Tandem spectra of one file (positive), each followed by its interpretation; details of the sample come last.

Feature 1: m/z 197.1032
- 85.0767;11 C4H9N2+
- 96.0570;10 C4H6N3+
- 97.0764;12 C5H9N2+
- 109.0776;10 C6H9N2+ (C2H4N2O2 lost)
- 110.0717;14 C5H8N3+ (C3H5NO2 lost)
- 111.0920;24 C6H11N2+ (C2H2N2O2 lost)
- 112.0872;28 C5H10N3+ (C3H3NO2 lost)
- 113.0824;43 C4H9N4+ (C4H4O2 lost)
- 113.1078;10 C6H13N2+ (C2N2O2 lost)
- 137.0821;79 C6H9N4+ (C2H4O2 lost)
- 138.1042;24 C7H12N3+ (CHNO2 lost)
- 153.1154;24 C7H13N4+ (CO2 lost)
- 155.0948;49
- 155.1311;12
- 179.0926;100 C8H11N4O+ (H2O lost)
- 180.0985;10
- 181.1448;17
- 197.1036;20 precursor
Interpretation: Likely formula C8H12N4O2 ([M+H]+, ion C8H13N4O2+). Estimated probability 0.92. Observed at 7.0 min.

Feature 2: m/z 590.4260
- 85.1026;16 C6H13+
- 87.0456;16 C4H7O2+
- 89.0602;100
- 121.0652;21 C8H9O+
- 131.0710;6 C6H11O3+
- 133.0877;83
- 134.0911;9
- 147.0816;7 C10H11O+
- 165.0909;17 C10H13O2+
- 177.1147;21
- 209.1194;4
- 247.2097;21
- 289.2566;4
- 291.2367;35
- 335.2639;11
- 447.2658;5
- 573.3987;18 C31H57O9+ (NH3 lost)
- 574.4142;5
Interpretation: Ion formula C31H60NO9+; adduct and structure open. Class: Phenol ethers. Estimated probability 1.00. Observed at 6.7 min.

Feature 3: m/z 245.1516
- 109.0764;15 C6H9N2+
- 110.0716;21 C5H8N3+
- 112.0884;17 C5H10N3+
- 114.0929;35
- 122.0728;17 C6H8N3+
- 124.0870;100 C6H10N3+
- 136.0869;21 C7H10N3+
- 137.0840;15 C6H9N4+
- 148.0887;15 C8H10N3+ (C4H7N3 lost)
- 151.0978;14 C7H11N4+ (C5H6N2 lost)
- 161.0820;18 C8H9N4+ (C4H8N2 lost)
- 162.1049;14
- 163.0998;23 C8H11N4+ (C4H6N2 lost)
- 165.1135;12 C8H13N4+ (C4H4N2 lost)
- 198.2215;45
- 202.1089;15 C10H12N5+ (C2H5N lost)
- 204.1243;22 C10H14N5+ (C2H3N lost)
- 245.1526;33 precursor
Interpretation: Ion formula C12H17N6+; adduct and structure open. Another ion of the same compound would help confirm this. Estimated probability 0.98. Observed at 9.7 min.

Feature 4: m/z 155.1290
- 85.0765;4 C4H9N2+ (C3H6N2 lost)
- 96.0812;5 C6H10N+ (CH5N3 lost)
- 97.0764;7 C5H9N2+ (C2H6N2 lost)
- 98.0716;12 C4H8N3+ (C3H7N lost)
- 98.0968;14 C6H12N+ (CH3N3 lost)
- 109.0763;4 C6H9N2+ (CH6N2 lost)
- 110.0716;25 C5H8N3+ (C2H7N lost)
- 111.0919;14 C6H11N2+ (CH4N2 lost)
- 112.0872;23 C5H10N3+ (C2H5N lost)
- 113.0713;5
- 113.0961;4
- 113.1075;12 C6H13N2+ (CH2N2 lost)
- 113.9638;6
- 114.1028;31 C5H12N3+ (C2H3N lost)
- 138.0661;4
- 138.1022;6 C7H12N3+ (NH3 lost)
- 139.1228;6
- 155.1290;100 precursor
Interpretation: Ion formula C7H15N4+; adduct and structure open. Estimated probability 0.99. Observed at 7.8 min.

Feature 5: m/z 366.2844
- 85.1026;21 C6H13+
- 89.0602;100 C4H9O2+
- 107.0717;8 C4H11O3+
- 133.0859;50 C6H13O3+
- 134.0908;2
- 151.0976;5 C6H15O4+
- 177.1122;15 C8H17O4+
- 183.1876;3
- 195.1225;72 C8H19O5+
- 196.1288;8
- 200.2369;14 C13H30N+
- 205.1099;3
- 215.2019;2
- 321.2089;3
- 321.2631;40 C17H37O5+ (CH3NO lost)
- 322.2713;11
- 325.2162;4
- 327.2326;3
Interpretation: Likely formula C18H36O6 ([M+NH4]+, ion C18H40NO6+). Class: Carboxylic acids and derivatives. Estimated probability 0.97. Observed at 6.5 min.

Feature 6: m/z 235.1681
- 85.0774;45 C4H9N2+
- 97.0775;56 C5H9N2+
- 109.0762;71 C6H9N2+
- 110.0716;78 C5H8N3+
- 111.0932;68 C6H11N2+
- 112.0885;84 C5H10N3+
- 122.0715;81 C6H8N3+
- 124.0871;75 C6H10N3+
- 136.0885;53 C7H10N3+ (C4H9N3 lost)
- 138.1042;52 C7H12N3+ (C4H7N3 lost)
- 148.0889;50 C8H10N3+ (C3H9N3 lost)
- 149.0842;69 C7H9N4+ (C4H10N2 lost)
- 150.1023;47 C8H12N3+ (C3H7N3 lost)
- 151.0996;59 C7H11N4+ (C4H8N2 lost)
- 152.1202;48 C8H14N3+ (C3H5N3 lost)
- 177.1132;45
- 190.1086;47 C9H12N5+ (C2H7N lost)
- 235.1684;100 precursor
Interpretation: Ion formula C11H19N6+; adduct and structure open. Another ion of the same compound would help confirm this. Estimated probability 0.95. Observed at 9.6 min.

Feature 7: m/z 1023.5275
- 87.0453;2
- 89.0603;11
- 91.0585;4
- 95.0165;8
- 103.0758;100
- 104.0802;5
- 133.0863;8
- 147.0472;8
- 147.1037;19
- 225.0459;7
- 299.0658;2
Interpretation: Not annotated. Observed at 10.0 min.

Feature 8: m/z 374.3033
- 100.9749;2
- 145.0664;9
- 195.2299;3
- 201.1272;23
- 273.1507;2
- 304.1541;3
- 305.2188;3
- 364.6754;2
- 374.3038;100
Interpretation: Ion formula C22H41NNaO2+; adduct and structure open. Another ion of the same compound would help confirm this. Estimated probability 0.98. Observed at 7.5 min.

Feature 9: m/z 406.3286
- 89.0609;2
- 111.0453;8 C6H7O2+
- 129.0917;2
- 155.0723;45 C8H11O3+
- 156.0764;3
- 173.0808;19
- 217.1075;14
- 226.1911;2
- 360.2819;4
- 360.3234;88 C22H43NNaO+ (CH2O2 lost)
- 361.3268;28
- 362.3369;2
- 389.1804;47
- 390.1827;17
- 406.3290;100 precursor
Interpretation: Likely formula C23H45NO3 ([M+Na]+, ion C23H45NNaO3+). Another ion of the same compound would help confirm this. Estimated probability 0.92. Observed at 8.4 min.

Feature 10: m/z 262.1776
- 83.0616;21 C4H7N2+
- 85.0774;24 C4H9N2+
- 97.0775;24 C5H9N2+
- 109.0775;24 C6H9N2+
- 110.0717;38 C5H8N3+
- 111.0933;29 C6H11N2+
- 112.0873;43 C5H10N3+
- 124.0872;31 C6H10N3+
- 136.0885;28 C7H10N3+
- 138.1025;29 C7H12N3+
- 149.0842;26 C7H9N4+
- 150.1043;22 C8H12N3+
- 151.0979;27 C7H11N4+
- 153.1154;26 C7H13N4+
- 155.0699;28
- 173.0833;20 C9H9N4+ (C3H11N3 lost)
- 175.1005;22
- 262.1800;100 precursor
Interpretation: Level 4: C12H20N7+. Observed at 9.6 min.

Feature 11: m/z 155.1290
- 85.0766;4 C4H9N2+ (C3H6N2 lost)
- 96.0812;5 C6H10N+ (CH5N3 lost)
- 97.0765;7 C5H9N2+ (C2H6N2 lost)
- 98.0717;12 C4H8N3+ (C3H7N lost)
- 98.0968;11 C6H12N+ (CH3N3 lost)
- 110.0716;24 C5H8N3+ (C2H7N lost)
- 111.0920;14 C6H11N2+ (CH4N2 lost)
- 112.0873;25 C5H10N3+ (C2H5N lost)
- 113.0713;4
- 113.0965;4
- 113.1076;12 C6H13N2+ (CH2N2 lost)
- 113.9653;4
- 114.1029;29 C5H12N3+ (C2H3N lost)
- 138.0680;4
- 138.1042;7 C7H12N3+ (NH3 lost)
- 139.1228;6
- 140.0836;4
- 155.1290;100 precursor
Interpretation: Ion formula C7H15N4+; adduct and structure open. Estimated probability 0.99. Observed at 7.4 min.

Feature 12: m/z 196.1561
- 85.0766;44 C4H9N2+
- 97.0764;41 C5H9N2+ (C4H9N3 lost)
- 110.0716;100 C5H8N3+ (C4H10N2 lost)
- 111.0919;70 C6H11N2+ (C3H7N3 lost)
- 112.0873;88 C5H10N3+ (C4H8N2 lost)
- 113.1076;37 C6H13N2+ (C3H5N3 lost)
- 114.1029;50 C5H12N3+ (C4H6N2 lost)
- 114.1280;38 C7H16N+ (C2H2N4 lost)
- 137.0838;56 C6H9N4+ (C3H9N lost)
- 137.1091;32 C8H13N2+ (CH5N3 lost)
- 138.1024;80 C7H12N3+ (C2H6N2 lost)
- 151.0977;72 C7H11N4+ (C2H7N lost)
- 153.1153;43 C7H13N4+ (C2H5N lost)
- 155.0947;37
- 155.1312;37 C7H15N4+ (C2H3N lost)
- 179.0928;65
- 179.1316;50
- 196.1557;67 precursor
Interpretation: Ion formula probably C9H18N5+. Estimated probability 0.88. Observed at 9.2 min.

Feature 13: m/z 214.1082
- 99.0808;13
- 116.1436;17
- 120.0559;13 C6H6N3+ (C5H6N2 lost)
- 122.0715;19 C6H8N3+ (C5H4N2 lost)
- 132.0556;31 C7H6N3+ (C4H6N2 lost)
- 133.0650;20 C7H7N3+•
- 134.0712;31 C7H8N3+ (C4H4N2 lost)
- 146.0732;21 C8H8N3+ (C3H4N2 lost)
- 147.0682;24 C7H7N4+ (C4H5N lost)
- 148.0887;15 C8H10N3+ (C3H2N2 lost)
- 161.0820;12 C8H9N4+ (C3H3N lost)
- 173.0821;100 C9H9N4+ (C2H3N lost)
- 174.0789;28 C8H8N5+ (C3H4 lost)
- 174.0920;54 C9H10N4+•
- 175.0998;28 C9H11N4+ (C2HN lost)
- 187.0975;18 C10H11N4+ (HCN lost)
- 188.0955;22 C9H10N5+ (C2H2 lost)
- 214.1087;53 precursor
Interpretation: Ion formula C11H12N5+; adduct and structure open. Estimated probability 0.96. Observed at 10.2 min.

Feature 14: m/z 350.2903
- 85.1019;31 C6H13+
- 89.0602;100
- 99.1179;5 C7H15+
- 133.0860;37
- 151.0964;96 C6H15O4+
- 152.1013;7
- 155.0715;4 C8H11O3+
- 161.0820;5 C7H13O4+
- 179.0914;24 C7H15O5+
- 188.2189;4
- 217.1102;4
- 305.2694;29 C17H37O4+ (CH3NO lost)
- 333.2680;5
- 333.7563;3
Interpretation: Likely formula C18H36O5 ([M+NH4]+, ion C18H40NO5+). Estimated probability 0.98. Observed at 7.4 min.
Ranked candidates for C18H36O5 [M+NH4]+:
- CCCCCCCCCCCOCCOCCOCCOC=O (in silico) 0.15
- not listed 0.85

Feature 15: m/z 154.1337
- 83.0609;11 C4H7N2+ (C4H9N lost)
- 85.0766;18 C4H9N2+ (C4H7N lost)
- 95.0608;24 C5H7N2+ (C3H9N lost)
- 97.0764;23 C5H9N2+ (C3H7N lost)
- 98.0717;8 C4H8N3+ (C4H8 lost)
- 109.0764;18 C6H9N2+ (C2H7N lost)
- 110.0716;74 C5H8N3+ (C3H8 lost)
- 111.0807;10
- 111.0919;48 C6H11N2+ (C2H5N lost)
- 112.0873;100 C5H10N3+ (C3H6 lost)
- 113.0712;8
- 113.0907;11
- 113.1076;10 C6H13N2+ (C2H3N lost)
- 114.1028;33 C5H12N3+ (C3H4 lost)
- 136.0869;35
- 137.1072;12 C8H13N2+ (NH3 lost)
- 138.1024;21 C7H12N3+ (CH4 lost)
- 154.1335;18 precursor
Interpretation: Likely formula C8H15N3 ([M+H]+, ion C8H16N3+). Estimated probability 0.81. Observed at 10.2 min.

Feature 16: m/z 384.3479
- 81.0712;26 C6H9+
- 83.0869;26 C6H11+
- 89.0610;13
- 95.0869;22 C7H11+
- 97.0661;10 C6H9O+
- 97.1016;31 C7H13+
- 103.0769;16 C5H11O2+
- 109.1016;17 C8H13+
- 111.1184;20 C8H15+
- 114.0928;11 C6H12NO+
- 121.1016;17 C9H13+
- 123.1183;12 C9H15+
- 135.1186;16 C10H15+
- 149.1343;12 C11H17+
- 303.3041;26 C22H39+ (CH7NO3 lost)
- 321.3146;35 C22H41O+ (CH5NO2 lost)
- 338.3410;100 C22H44NO+ (CH2O2 lost)
- 339.3436;36
Interpretation: Likely formula C23H45NO3 ([M+H]+, ion C23H46NO3+). Estimated probability 0.98. Observed at 8.4 min.

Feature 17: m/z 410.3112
- 85.1017;20 C6H13+
- 89.0602;100 C4H9O2+
- 127.1490;3
- 133.0859;52 C6H13O3+
- 134.0906;4
- 151.0984;5 C6H15O4+
- 177.1124;11 C8H17O4+
- 215.2040;9
- 239.1525;28
- 240.1554;4
- 259.2286;3
- 365.2894;37 C19H41O6+ (CH3NO lost)
- 366.2928;13
Interpretation: Likely formula C20H40O7 ([M+NH4]+, ion C20H44NO7+). Class: Carboxylic acids and derivatives. Estimated probability 0.91. Observed at 6.4 min.
Ranked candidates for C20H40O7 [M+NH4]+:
- CCCCCCCCCOCCOCCOCCOCCOCCOC=O (in silico) 0.14
- not listed 0.86

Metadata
Source: Homo sapiens
Acquired on: Q Exactive
Study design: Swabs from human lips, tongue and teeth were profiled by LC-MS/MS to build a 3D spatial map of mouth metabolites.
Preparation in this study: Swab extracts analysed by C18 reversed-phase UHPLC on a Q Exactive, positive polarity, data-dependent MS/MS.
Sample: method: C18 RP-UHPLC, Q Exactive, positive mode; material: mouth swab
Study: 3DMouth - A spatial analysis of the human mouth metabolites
